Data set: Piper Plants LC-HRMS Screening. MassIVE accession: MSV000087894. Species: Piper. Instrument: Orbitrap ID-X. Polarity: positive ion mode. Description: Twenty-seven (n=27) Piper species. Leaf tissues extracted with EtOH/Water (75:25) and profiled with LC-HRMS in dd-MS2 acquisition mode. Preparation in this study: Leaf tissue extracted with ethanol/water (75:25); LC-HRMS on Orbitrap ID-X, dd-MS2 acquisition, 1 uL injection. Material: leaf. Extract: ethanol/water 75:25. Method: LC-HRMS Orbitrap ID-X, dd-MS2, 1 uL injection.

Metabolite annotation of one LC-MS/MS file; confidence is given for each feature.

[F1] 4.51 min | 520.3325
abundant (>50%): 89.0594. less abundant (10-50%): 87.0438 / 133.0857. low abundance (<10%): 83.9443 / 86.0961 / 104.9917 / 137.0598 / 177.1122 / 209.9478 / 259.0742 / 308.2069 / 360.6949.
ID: [M+NH4]+ of C22H46O12: undecaethylene glycol, OCCOCCOCCOCCOCCOCCOCCOCCOCCOCCOCCO. Likely class: Organooxygen compounds. Confidence 0.95.
Peak formulas, by exact mass: 177.1122: C8H17O4+ from *CCOCCOCCOCCO; 133.0857: C6H13O3+ from *CCOCCOCCO; 89.0594: C4H9O2+ from *CCOCCO; 87.0438: C4H7O2+
Structure candidates for C22H46O12 [M+NH4]+, most likely first: undecaethylene glycol, OCCOCCOCCOCCOCCOCCOCCOCCOCCOCCOCCO: 95%; not listed: 5%

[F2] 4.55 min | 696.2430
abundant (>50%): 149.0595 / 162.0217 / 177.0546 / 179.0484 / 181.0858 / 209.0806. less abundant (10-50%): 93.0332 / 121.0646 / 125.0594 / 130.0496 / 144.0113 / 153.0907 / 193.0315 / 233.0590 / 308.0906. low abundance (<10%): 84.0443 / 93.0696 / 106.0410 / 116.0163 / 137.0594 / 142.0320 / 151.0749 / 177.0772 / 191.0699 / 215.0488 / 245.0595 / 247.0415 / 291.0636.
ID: Ion formula C31H42N3O13S+; adduct and structure open. Likely class: Carboxylic acids and derivatives. Confidence 0.99.
Peak formulas, by exact mass: 209.0806: C11H13O4+; 193.0315: C10H9O2S+; 181.0858: C10H13O3+; 177.0546: C10H9O3+; 162.0217: C5H8NO3S+; 153.0907: C9H13O2+; 151.0749: C9H11O2+; 149.0595: C9H9O2+; 144.0113: C5H6NO2S+; 142.0320: C6H8NOS+; 130.0496: C5H8NO3+; 125.0594: C7H9O2+; 121.0646: C8H9O+; 116.0163: C4H6NOS+; 93.0332: C6H5O+; 84.0443: C4H6NO+

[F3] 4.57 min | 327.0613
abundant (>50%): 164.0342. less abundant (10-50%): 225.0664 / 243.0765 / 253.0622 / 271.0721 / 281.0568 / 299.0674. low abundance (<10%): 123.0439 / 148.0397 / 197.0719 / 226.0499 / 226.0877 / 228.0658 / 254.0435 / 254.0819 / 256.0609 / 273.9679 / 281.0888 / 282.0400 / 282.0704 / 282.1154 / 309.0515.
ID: Ion formula C16H11N2O6+; adduct and structure open. Confidence 0.93.
Peak formulas, by exact mass: 282.0400: C15H8NO5+ (CH3NO lost); 256.0609: C14H10NO4+ (C2HNO2 lost); 243.0765: C13H11N2O3+ (C3O3 lost); 225.0664: C13H9N2O2+ (C3H2O4 lost); 164.0342: C8H6NO3+ (C8H5NO3 lost)

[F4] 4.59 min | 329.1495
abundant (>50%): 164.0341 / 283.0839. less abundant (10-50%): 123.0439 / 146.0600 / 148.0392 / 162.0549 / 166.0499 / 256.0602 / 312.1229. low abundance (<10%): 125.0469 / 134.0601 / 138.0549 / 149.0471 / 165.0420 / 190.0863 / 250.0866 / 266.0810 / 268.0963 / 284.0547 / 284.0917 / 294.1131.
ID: Ion formula C18H21N2O4+; adduct and structure open. Confidence 0.93.
Peak formulas, by exact mass: 312.1229: C18H18NO4+ (NH3 lost); 284.0917: C16H14NO4+ (C2H7N lost); 283.0839: C16H13NO4+•; 256.0602: C14H10NO4+ (C4H11N lost); 190.0863: C11H12NO2+ (C7H9NO2 lost); 166.0499: C8H8NO3+ (C10H13NO lost); 164.0341: C8H6NO3+ (C10H15NO lost); 162.0549: C9H8NO2+ (C9H13NO2 lost); 148.0392: C8H6NO2+ (C10H15NO2 lost); 146.0600: C9H8NO+ (C9H13NO3 lost); 138.0549: C7H8NO2+ (C11H13NO2 lost); 123.0439: C7H7O2+

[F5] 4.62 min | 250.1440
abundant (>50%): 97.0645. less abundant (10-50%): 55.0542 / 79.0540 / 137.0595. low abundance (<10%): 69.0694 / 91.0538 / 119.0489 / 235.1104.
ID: Ion formula C14H20NO3+; adduct and structure open. Confidence 1.00.
Peak formulas, by exact mass: 137.0595: C8H9O2+ (C6H11NO lost); 119.0489: C8H7O+ (C6H13NO2 lost); 97.0645: C6H9O+ (C8H11NO2 lost); 91.0538: C7H7+ (C7H13NO3 lost); 79.0540: C6H7+ (C8H13NO3 lost); 69.0694: C5H9+ (C9H11NO3 lost); 55.0542: C4H7+ (C10H13NO3 lost)

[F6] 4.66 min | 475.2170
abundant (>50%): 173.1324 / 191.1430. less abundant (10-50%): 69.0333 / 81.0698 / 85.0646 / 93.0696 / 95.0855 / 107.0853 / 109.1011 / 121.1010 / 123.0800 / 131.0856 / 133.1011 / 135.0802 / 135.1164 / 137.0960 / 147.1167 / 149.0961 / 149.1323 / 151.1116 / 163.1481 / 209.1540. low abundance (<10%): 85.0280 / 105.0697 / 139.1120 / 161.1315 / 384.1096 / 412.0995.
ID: Ion C22H35O11+, likely [M+H]+ of C22H34O11; structure open. Confidence 0.82.
Peak formulas, by exact mass: 209.1540: C13H21O2+; 191.1430: C13H19O+; 173.1324: C13H17+; 163.1481: C12H19+; 161.1315: C12H17+; 151.1116: C10H15O+; 149.1323: C11H17+; 149.0961: C10H13O+; 147.1167: C11H15+; 139.1120: C9H15O+; 137.0960: C9H13O+; 135.1164: C10H15+; 135.0802: C9H11O+; 133.1011: C10H13+; 131.0856: C10H11+; 123.0800: C8H11O+; 121.1010: C9H13+; 109.1011: C8H13+; 107.0853: C8H11+; 105.0697: C8H9+; 95.0855: C7H11+; 93.0696: C7H9+; 85.0646: C5H9O+; 85.0280: C4H5O2+; 81.0698: C6H9+; 69.0333: C4H5O+

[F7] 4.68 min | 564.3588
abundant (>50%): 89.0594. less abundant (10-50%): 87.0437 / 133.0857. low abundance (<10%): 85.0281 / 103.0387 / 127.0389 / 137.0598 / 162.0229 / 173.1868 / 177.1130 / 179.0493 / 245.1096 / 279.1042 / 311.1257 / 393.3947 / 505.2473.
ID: [M+NH4]+ of C24H50O13: dodecaethylene glycol, OCCOCCOCCOCCOCCOCCOCCOCCOCCOCCOCCOCCO. Likely class: Organooxygen compounds. Confidence 0.94.
Peak formulas, by exact mass: 137.0598: C8H9O2+; 133.0857: C6H13O3+ from *CCOCCOCCO; 127.0389: C6H7O3+; 103.0387: C4H7O3+; 89.0594: C4H9O2+ from *CCOCCO; 87.0437: C4H7O2+
Structure candidates for C24H50O13 [M+NH4]+, most likely first: dodecaethylene glycol, OCCOCCOCCOCCOCCOCCOCCOCCOCCOCCOCCOCCO: 94%; not listed: 6%

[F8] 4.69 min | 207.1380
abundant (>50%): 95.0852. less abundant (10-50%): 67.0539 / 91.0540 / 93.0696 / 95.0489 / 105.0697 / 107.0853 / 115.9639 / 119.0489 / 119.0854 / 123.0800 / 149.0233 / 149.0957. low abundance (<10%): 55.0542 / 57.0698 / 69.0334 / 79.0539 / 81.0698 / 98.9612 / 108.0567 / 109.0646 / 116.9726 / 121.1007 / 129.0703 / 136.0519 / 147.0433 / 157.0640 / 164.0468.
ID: Ion formula C13H19O2+; adduct and structure open. Confidence 1.00.
Peak formulas, by exact mass: 149.0957: C10H13O+ (C3H6O lost); 129.0703: C10H9+ (C3H10O2 lost); 123.0800: C8H11O+ (C5H8O lost); 121.1007: C9H13+ (C4H6O2 lost); 119.0854: C9H11+ (C4H8O2 lost); 119.0489: C8H7O+ (C5H12O lost); 109.0646: C7H9O+ (C6H10O lost); 107.0853: C8H11+ (C5H8O2 lost); 105.0697: C8H9+ (C5H10O2 lost); 95.0852: C7H11+ (C6H8O2 lost); 95.0489: C6H7O+ (C7H12O lost); 93.0696: C7H9+ (C6H10O2 lost); 91.0540: C7H7+ (C6H12O2 lost); 81.0698: C6H9+ (C7H10O2 lost); 79.0539: C6H7+ (C7H12O2 lost); 67.0539: C5H7+ (C8H12O2 lost); 57.0698: C4H9+ (C9H10O2 lost); 55.0542: C4H7+ (C9H12O2 lost)

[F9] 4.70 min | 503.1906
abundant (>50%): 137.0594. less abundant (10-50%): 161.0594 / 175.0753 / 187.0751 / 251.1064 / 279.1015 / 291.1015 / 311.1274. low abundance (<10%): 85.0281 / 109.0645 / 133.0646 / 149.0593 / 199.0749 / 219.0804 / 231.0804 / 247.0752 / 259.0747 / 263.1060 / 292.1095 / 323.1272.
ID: [M+H-H2O]+, C26H32O11, COc1cc(C2Oc3c(OC)cc(C=CCO)cc3C2CO)ccc1OC1OC(CO)C(O)C(O)C1O, Dehydrodiconiferyl alcohol 4-O-beta-D-glucopyranoside [level 2] No standard was run, so an isomer is possible. Class: Phenylpropanoids and polyketides > 2-arylbenzofuran flavonoids.
Peak formulas, by exact mass: 323.1272: C20H19O4+ (C6H12O6 lost); 311.1274: C19H19O4+ (C7H12O6 lost); 291.1015: C19H15O3+; 279.1015: C18H15O3+; 263.1060: C18H15O2+; 259.0747: C18H11O2+; 251.1064: C17H15O2+; 247.0752: C17H11O2+; 231.0804: C17H11O+; 219.0804: C16H11O+; 199.0749: C13H11O2+; 187.0751: C12H11O2+; 175.0753: C11H11O2+; 161.0594: C10H9O2+; 137.0594: C8H9O2+; 133.0646: C9H9O+; 109.0645: C7H9O+; 85.0281: C4H5O2+

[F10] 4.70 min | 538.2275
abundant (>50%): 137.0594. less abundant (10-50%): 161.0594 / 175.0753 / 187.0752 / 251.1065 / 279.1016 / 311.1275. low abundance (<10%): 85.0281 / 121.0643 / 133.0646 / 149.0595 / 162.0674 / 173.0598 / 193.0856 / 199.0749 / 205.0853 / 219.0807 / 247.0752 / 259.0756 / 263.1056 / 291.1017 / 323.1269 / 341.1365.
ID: [M+NH4]+, C26H32O11, C(O)C1c2cc(C=CCO)cc(OC)c2OC1c1ccc(OC2OC(CO)C(O)C(O)C2O)c(OC)c1, Dehydrodiconiferyl alcohol 4-O-beta-D-glucopyranoside [level 2] Isomers are not excluded. Belongs to Phenylpropanoids and polyketides > 2-arylbenzofuran flavonoids.
Peak formulas, by exact mass: 341.1365: C20H21O5+ (C6H15NO6 lost); 311.1275: C19H19O4+; 291.1017: C19H15O3+; 279.1016: C18H15O3+; 259.0756: C18H11O2+; 251.1065: C17H15O2+; 247.0752: C17H11O2+; 219.0807: C16H11O+; 205.0853: C12H13O3+; 199.0749: C13H11O2+; 193.0856: C11H13O3+; 187.0752: C12H11O2+; 175.0753: C11H11O2+; 173.0598: C11H9O2+; 161.0594: C10H9O2+; 149.0595: C9H9O2+; 137.0594: C8H9O2+; 133.0646: C9H9O+; 85.0281: C4H5O2+

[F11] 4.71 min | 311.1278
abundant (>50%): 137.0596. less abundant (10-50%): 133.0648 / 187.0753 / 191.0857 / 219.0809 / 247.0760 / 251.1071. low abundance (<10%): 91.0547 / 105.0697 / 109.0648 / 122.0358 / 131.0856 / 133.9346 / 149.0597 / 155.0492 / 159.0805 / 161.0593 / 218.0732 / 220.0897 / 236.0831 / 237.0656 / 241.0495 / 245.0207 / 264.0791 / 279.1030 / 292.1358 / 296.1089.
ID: Ion formula C19H19O4+; adduct and structure open. Confidence 1.00.
Peak formulas, by exact mass: 251.1071: C17H15O2+ (C2H4O2 lost); 219.0809: C16H11O+ (C3H8O3 lost); 191.0857: C15H11+ (C4H8O4 lost); 187.0753: C12H11O2+ (C7H8O2 lost); 161.0593: C10H9O2+ (C9H10O2 lost); 159.0805: C11H11O+ (C8H8O3 lost); 155.0492: C11H7O+ (C8H12O3 lost); 149.0597: C9H9O2+ (C10H10O2 lost); 137.0596: C8H9O2+ (C11H10O2 lost); 133.0648: C9H9O+ (C10H10O3 lost); 109.0648: C7H9O+; 105.0697: C8H9+

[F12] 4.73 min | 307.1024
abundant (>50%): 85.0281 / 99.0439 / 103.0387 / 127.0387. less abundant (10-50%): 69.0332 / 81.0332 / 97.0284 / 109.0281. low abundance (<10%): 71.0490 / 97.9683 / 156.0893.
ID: Ion formula C12H19O9+; adduct and structure open. Confidence 1.00.
Peak formulas, by exact mass: 127.0387: C6H7O3+ (C6H12O6 lost); 109.0281: C6H5O2+ (C6H14O7 lost); 103.0387: C4H7O3+; 99.0439: C5H7O2+; 97.0284: C5H5O2+; 85.0281: C4H5O2+; 81.0332: C5H5O+; 71.0490: C4H7O+; 69.0332: C4H5O+

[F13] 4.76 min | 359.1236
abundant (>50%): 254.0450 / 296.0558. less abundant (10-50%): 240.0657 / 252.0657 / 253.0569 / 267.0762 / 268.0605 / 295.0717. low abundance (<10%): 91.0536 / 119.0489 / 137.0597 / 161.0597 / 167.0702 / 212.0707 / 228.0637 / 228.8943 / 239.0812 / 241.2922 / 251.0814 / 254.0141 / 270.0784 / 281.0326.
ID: Ion C18H19N2O6+, likely [M+H]+ of C18H18N2O6; structure open. Confidence 0.91.
Peak formulas, by exact mass: 296.0558: C16H10NO5+ (C2H9NO lost); 295.0717: C16H11N2O4+ (C2H8O2 lost); 268.0605: C15H10NO4+ (C3H9NO2 lost); 267.0762: C15H11N2O3+ (C3H8O3 lost); 254.0450: C14H8NO4+ (C4H11NO2 lost); 253.0569: C11H11NO6+•; 252.0657: C15H10NO3+ (C3H9NO3 lost); 240.0657: C14H10NO3+ (C4H9NO3 lost); 137.0597: C8H9O2+

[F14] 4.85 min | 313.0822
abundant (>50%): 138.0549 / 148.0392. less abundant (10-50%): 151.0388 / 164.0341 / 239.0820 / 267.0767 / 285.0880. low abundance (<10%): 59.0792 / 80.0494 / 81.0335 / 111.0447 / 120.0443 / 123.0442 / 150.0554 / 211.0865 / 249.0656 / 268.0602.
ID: Ion C16H13N2O5+, likely [M+H]+ of C16H12N2O5; structure open. Confidence 0.83.
Peak formulas, by exact mass: 268.0602: C15H10NO4+ (CH3NO lost); 267.0767: C15H11N2O3+ (CH2O2 lost); 249.0656: C15H9N2O2+ (CH2O2 + H2O lost); 239.0820: C14H11N2O2+ (C2H2O3 lost); 211.0865: C13H11N2O+ (C3H2O4 lost); 164.0341: C8H6NO3+ (C8H7NO2 lost); 151.0388: C8H7O3+ (C8H6N2O2 lost); 150.0554: C8H8NO2+ (C8H5NO3 lost); 148.0392: C8H6NO2+ (C8H7NO3 lost); 138.0549: C7H8NO2+ (C9H5NO3 lost); 123.0442: C7H7O2+ (C9H6N2O3 lost); 120.0443: C7H6NO+ (C9H7NO4 lost); 80.0494: C5H6N+

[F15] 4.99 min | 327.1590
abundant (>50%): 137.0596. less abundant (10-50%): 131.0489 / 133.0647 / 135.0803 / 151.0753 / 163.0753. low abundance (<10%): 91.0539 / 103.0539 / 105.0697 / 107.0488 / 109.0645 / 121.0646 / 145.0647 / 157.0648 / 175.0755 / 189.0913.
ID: Ion formula C20H23O4+; adduct and structure open. Confidence 1.00.
Peak formulas, by exact mass: 163.0753: C10H11O2+ (C10H12O2 lost); 151.0753: C9H11O2+ (C11H12O2 lost); 145.0647: C10H9O+ (C10H14O3 lost); 137.0596: C8H9O2+ (C12H14O2 lost); 135.0803: C9H11O+ (C11H12O3 lost); 133.0647: C9H9O+ (C11H14O3 lost); 131.0489: C9H7O+ (C11H16O3 lost); 121.0646: C8H9O+; 105.0697: C8H9+; 103.0539: C8H7+
Structure candidates, most likely first: Secoisolariciresinol, COc1cc(CC(CO)C(CO)Cc2ccc(O)c(OC)c2)ccc1O as [M+H-2H2O]+: 30%; COc1ccc2c(c1)CC(C1COc3ccc(OC)cc3C1)CO2 as [M+H]+: 3%; not listed: 67%

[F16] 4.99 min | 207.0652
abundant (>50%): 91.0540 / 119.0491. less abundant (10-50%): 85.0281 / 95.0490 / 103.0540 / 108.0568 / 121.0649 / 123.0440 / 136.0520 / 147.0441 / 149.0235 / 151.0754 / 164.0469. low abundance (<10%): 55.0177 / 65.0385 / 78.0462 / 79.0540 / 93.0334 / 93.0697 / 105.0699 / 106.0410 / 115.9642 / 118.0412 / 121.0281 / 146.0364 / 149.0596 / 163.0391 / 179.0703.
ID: Ion formula C11H11O4+; adduct and structure open. Confidence 1.00.
Peak formulas, by exact mass: 179.0703: C10H11O3+ (CO lost); 164.0469: C9H8O3+•; 163.0391: C9H7O3+ (C2H4O lost); 151.0754: C9H11O2+ (C2O2 lost); 149.0596: C9H9O2+ (C2H2O2 lost); 149.0235: C8H5O3+ (C3H6O lost); 147.0441: C9H7O2+ (C2H4O2 lost); 136.0520: C8H8O2+•; 123.0440: C7H7O2+ (C4H4O2 lost); 121.0649: C8H9O+ (C3H2O3 lost); 121.0281: C7H5O2+ (C4H6O2 lost); 119.0491: C8H7O+ (C3H4O3 lost); 108.0568: C7H8O+•; 105.0699: C8H9+ (C3H2O4 lost); 103.0540: C8H7+ (C3H4O4 lost); 95.0490: C6H7O+ (C5H4O3 lost); 93.0697: C7H9+ (C4H2O4 lost); 93.0334: C6H5O+ (C5H6O3 lost); 91.0540: C7H7+ (C4H4O4 lost); 85.0281: C4H5O2+ (C7H6O2 lost); 79.0540: C6H7+ (C5H4O4 lost); 65.0385: C5H5+ (C6H6O4 lost); 55.0177: C3H3O+ (C8H8O3 lost)

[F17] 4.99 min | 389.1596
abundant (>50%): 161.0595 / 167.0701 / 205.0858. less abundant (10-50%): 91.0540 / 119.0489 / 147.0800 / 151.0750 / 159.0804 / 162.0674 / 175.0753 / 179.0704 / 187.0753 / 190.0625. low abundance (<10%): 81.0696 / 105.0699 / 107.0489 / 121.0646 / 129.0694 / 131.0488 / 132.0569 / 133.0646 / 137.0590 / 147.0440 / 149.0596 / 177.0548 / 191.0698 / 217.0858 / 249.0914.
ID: Ion formula C21H25O7+; adduct and structure open. Confidence 1.00.
Peak formulas, by exact mass: 217.0858: C13H13O3+ (C8H12O4 lost); 205.0858: C12H13O3+ (C9H12O4 lost); 191.0698: C11H11O3+ (C10H14O4 lost); 190.0625: C11H10O3+•; 187.0753: C12H11O2+; 179.0704: C10H11O3+; 177.0548: C10H9O3+; 175.0753: C11H11O2+; 167.0701: C9H11O3+; 162.0674: C10H10O2+•; 161.0595: C10H9O2+; 159.0804: C11H11O+; 151.0750: C9H11O2+; 149.0596: C9H9O2+; 147.0800: C10H11O+; 147.0440: C9H7O2+; 137.0590: C8H9O2+; 133.0646: C9H9O+; 131.0488: C9H7O+; 129.0694: C10H9+; 121.0646: C8H9O+; 119.0489: C8H7O+; 107.0489: C7H7O+; 105.0699: C8H9+; 91.0540: C7H7+; 81.0696: C6H9+

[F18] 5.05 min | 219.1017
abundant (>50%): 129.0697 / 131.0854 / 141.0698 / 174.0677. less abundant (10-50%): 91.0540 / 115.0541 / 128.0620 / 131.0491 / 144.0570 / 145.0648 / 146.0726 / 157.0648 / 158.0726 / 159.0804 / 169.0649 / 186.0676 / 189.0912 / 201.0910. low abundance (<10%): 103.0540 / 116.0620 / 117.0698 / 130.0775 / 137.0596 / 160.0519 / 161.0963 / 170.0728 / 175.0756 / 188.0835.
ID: Ion formula C13H15O3+; adduct and structure open. Confidence 1.00.
Peak formulas, by exact mass: 201.0910: C13H13O2+ (H2O lost); 189.0912: C12H13O2+ (CH2O lost); 186.0676: C12H10O2+•; 175.0756: C11H11O2+ (C2H4O lost); 174.0677: C11H10O2+•; 169.0649: C12H9O+ (CH6O2 lost); 161.0963: C11H13O+ (C2H2O2 lost); 159.0804: C11H11O+ (C2H4O2 lost); 158.0726: C11H10O+•; 157.0648: C11H9O+ (C2H6O2 lost); 146.0726: C10H10O+•; 145.0648: C10H9O+ (C3H6O2 lost); 144.0570: C10H8O+•; 141.0698: C11H9+ (C2H6O3 lost); 137.0596: C8H9O2+ (C5H6O lost); 131.0854: C10H11+ (C3H4O3 lost); 131.0491: C9H7O+ (C4H8O2 lost); 129.0697: C10H9+ (C3H6O3 lost); 128.0620: C10H8+•; 117.0698: C9H9+ (C4H6O3 lost); 115.0541: C9H7+ (C4H8O3 lost); 103.0540: C8H7+ (C5H8O3 lost); 91.0540: C7H7+ (C6H8O3 lost)

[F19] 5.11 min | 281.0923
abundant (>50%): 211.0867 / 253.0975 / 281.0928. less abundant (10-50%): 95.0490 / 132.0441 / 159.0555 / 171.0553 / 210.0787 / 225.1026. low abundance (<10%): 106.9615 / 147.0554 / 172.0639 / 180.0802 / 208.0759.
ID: Ion C16H13N2O3+, likely [M+H]+ of C16H12N2O3; structure open. Confidence 0.85.
Peak formulas, by exact mass: 281.0928: precursor; 253.0975: C15H13N2O2+ (CO lost); 225.1026: C14H13N2O+ (C2O2 lost); 211.0867: C13H11N2O+ (C3H2O2 lost); 210.0787: C13H10N2O+•; 208.0759: C14H10NO+ (C2H3NO2 lost); 180.0802: C13H10N+ (C3H3NO3 lost); 171.0553: C10H7N2O+ (C6H6O2 lost); 159.0555: C9H7N2O+ (C7H6O2 lost); 147.0554: C8H7N2O+ (C8H6O2 lost); 132.0441: C8H6NO+ (C8H7NO2 lost); 95.0490: C6H7O+ (C10H6N2O2 lost)

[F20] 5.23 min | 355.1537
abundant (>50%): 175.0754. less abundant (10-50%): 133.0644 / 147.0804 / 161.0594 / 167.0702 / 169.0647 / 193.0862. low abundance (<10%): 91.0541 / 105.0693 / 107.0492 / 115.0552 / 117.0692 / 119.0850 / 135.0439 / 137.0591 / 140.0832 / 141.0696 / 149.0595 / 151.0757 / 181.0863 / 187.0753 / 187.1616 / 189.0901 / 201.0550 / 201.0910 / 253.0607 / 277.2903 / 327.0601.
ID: Ion formula C21H23O5+; adduct and structure open. Confidence 0.99.
Peak formulas, by exact mass: 201.0910: C13H13O2+ (C8H10O3 lost); 193.0862: C11H13O3+ (C10H10O2 lost); 189.0901: C12H13O2+ (C9H10O3 lost); 175.0754: C11H11O2+ (C10H12O3 lost); 169.0647: C12H9O+ (C9H14O4 lost); 167.0702: C9H11O3+ (C12H12O2 lost); 161.0594: C10H9O2+ (C11H14O3 lost); 149.0595: C9H9O2+; 147.0804: C10H11O+; 141.0696: C11H9+; 137.0591: C8H9O2+; 135.0439: C8H7O2+; 133.0644: C9H9O+; 119.0850: C9H11+; 105.0693: C8H9+
